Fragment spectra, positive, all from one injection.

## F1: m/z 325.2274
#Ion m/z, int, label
69.0701, 10, C5H9+
80.9476, 11, 
84.0810, 27, C5H10N+
86.0956, 63, C5H12N+
90.9780, 11, 
91.0542, 100, C7H7+
92.0584, 12, 
98.9832, 48, 
233.1656, 45, C14H21N2O+ (C7H8 lost)
325.2269, 19, precursor
Annotation?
Composition C21H29N2O+; not identified further. Observed at 21.5 min.

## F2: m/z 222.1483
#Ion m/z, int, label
73.0631, 10, 
91.0543, 100, C7H7+ (C6H13NO2 lost)
92.0576, 28, 
93.0620, 11, 
116.0797, 9, 
118.9997, 12, 
133.0134, 9, 
138.1230, 9, 
189.0213, 9, 
207.0312, 10, 
What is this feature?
Composition C13H20NO2+; not identified further. Observed at 22.8 min.

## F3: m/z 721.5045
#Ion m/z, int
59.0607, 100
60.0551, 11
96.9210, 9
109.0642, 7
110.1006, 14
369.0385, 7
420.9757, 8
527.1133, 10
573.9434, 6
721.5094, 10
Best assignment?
No confident match or formula. Observed at 22.9 min.

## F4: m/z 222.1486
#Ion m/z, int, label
84.0778, 7, 
86.0963, 10, C5H12N+ (C8H8O2 lost)
89.0583, 7, 
91.0537, 100, C7H7+ (C6H13NO2 lost)
106.0631, 7, 
125.0965, 6, C8H13O+ (C5H7NO lost)
129.1012, 17, 
135.0903, 7, 
136.0763, 6, C8H10NO+ (C5H10O lost)
139.1147, 7, 
What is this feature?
Composition C13H20NO2+; not identified further. Observed at 24.3 min.

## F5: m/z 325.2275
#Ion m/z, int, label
56.0495, 10, C3H6N+
59.0598, 13, 
84.0803, 8, C5H10N+
86.0962, 47, C5H12N+
87.1044, 8, 
91.0541, 100, C7H7+
92.0573, 8, 
98.9840, 29, 
233.1646, 29, C14H21N2O+ (C7H8 lost)
325.2289, 23, precursor
Annotation?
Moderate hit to Denatonium, CC[N+](CC)(CC(=O)Nc1c(C)cccc1C)Cc1ccccc1; C21H29N2O as [M]+. The formula is firmer than the structure. Class: Carboxylic acids and derivatives. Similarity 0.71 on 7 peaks. Observed at 25.4 min.

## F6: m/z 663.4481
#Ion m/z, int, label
327.0786, 13, 
363.1617, 15, 
383.1354, 18, 
439.1992, 57, C26H32O4P+
440.2071, 20, C26H33O4P+•
495.2634, 100, C30H40O4P+ (C12H24 lost)
496.2651, 35, 
551.3241, 21, C34H48O4P+ (C8H16 lost)
607.3871, 25, C38H56O4P+ (C4H8 lost)
663.4560, 47, precursor
What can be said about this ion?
Composition C42H64O4P+; not identified further. Class: Organic phosphoric acids and derivatives. Observed at 25.8 min.
Candidates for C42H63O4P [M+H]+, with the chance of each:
  21% Tris(2,4-di-tert-butylphenyl)phosphate, CC(C)(C)c1ccc(OP(=O)(Oc2ccc(C(C)(C)C)cc2C(C)(C)C)Oc2ccc(C(C)(C)C)cc2C(C)(C)C)c(C(C)(C)C)c1
  7% tris(2,6-ditert-butylphenyl) phosphate, CC(C)(C)c1cccc(C(C)(C)C)c1OP(=O)(Oc1c(C(C)(C)C)cccc1C(C)(C)C)Oc1c(C(C)(C)C)cccc1C(C)(C)C
  4% tris(2,3-ditert-butylphenyl) phosphate, CC(C)(C)c1cccc(OP(=O)(Oc2cccc(C(C)(C)C)c2C(C)(C)C)Oc2cccc(C(C)(C)C)c2C(C)(C)C)c1C(C)(C)C
  68% none of these

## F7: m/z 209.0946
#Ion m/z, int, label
72.0445, 100, C3H6NO+ (C4H11NO2S lost)
78.9842, 43, CH3O2S+ (C6H14N2O lost)
96.9946, 27, CH5O3S+ (C6H12N2 lost)
115.0037, 11, 
120.0469, 32, C4H10NOS+ (C3H7NO2 lost)
138.0572, 11, C4H12NO2S+ (C3H5NO lost)
146.0624, 11, C6H12NOS+ (CH5NO2 lost)
164.0722, 7, C6H14NO2S+ (CH3NO lost)
173.0746, 20, C7H13N2OS+ (2 H2O lost)
192.0679, 20, C7H14NO3S+ (NH3 lost)
Best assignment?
Likely formula C7H16N2O3S ([M+H]+, ion C7H17N2O3S+). Observed at 27.7 min.

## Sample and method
Organism: Nepenthes x ventrata
Acquired on: Bruker Daltonics maXis series
Sample: method: diluted 1:10 injection, positive mode; time: 72 h; material: pitcher tissue; treatment: untreated (no prey); extract: non-polar (MTBE)
Data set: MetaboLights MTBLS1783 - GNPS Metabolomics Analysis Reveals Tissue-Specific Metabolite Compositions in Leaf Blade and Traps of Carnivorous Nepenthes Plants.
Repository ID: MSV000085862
